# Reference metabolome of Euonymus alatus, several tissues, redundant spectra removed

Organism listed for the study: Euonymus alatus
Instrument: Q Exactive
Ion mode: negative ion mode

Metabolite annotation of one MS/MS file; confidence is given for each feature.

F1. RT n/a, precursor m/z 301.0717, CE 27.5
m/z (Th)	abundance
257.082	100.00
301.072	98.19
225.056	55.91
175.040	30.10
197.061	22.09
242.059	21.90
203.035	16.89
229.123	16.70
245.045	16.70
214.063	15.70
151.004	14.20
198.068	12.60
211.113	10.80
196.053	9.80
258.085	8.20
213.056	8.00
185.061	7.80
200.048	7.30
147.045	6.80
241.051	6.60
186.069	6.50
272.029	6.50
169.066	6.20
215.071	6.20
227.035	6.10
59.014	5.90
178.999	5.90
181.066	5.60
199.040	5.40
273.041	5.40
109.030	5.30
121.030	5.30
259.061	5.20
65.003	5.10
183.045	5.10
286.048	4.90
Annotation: Ion C16H13O6-, likely [M-H]- of C16H14O6; structure open.

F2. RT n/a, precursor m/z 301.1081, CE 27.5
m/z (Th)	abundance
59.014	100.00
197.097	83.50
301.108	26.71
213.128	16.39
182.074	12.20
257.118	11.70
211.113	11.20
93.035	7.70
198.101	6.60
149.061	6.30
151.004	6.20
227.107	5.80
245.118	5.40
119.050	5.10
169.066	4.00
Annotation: Ion C17H17O5-, likely [M-H]- of C17H18O5; structure open.

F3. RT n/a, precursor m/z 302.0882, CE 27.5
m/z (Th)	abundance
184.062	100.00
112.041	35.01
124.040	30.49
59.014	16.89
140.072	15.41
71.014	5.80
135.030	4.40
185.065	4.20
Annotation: Ion C12H16NO8-, likely [M-H]- of C12H17NO8; structure open.
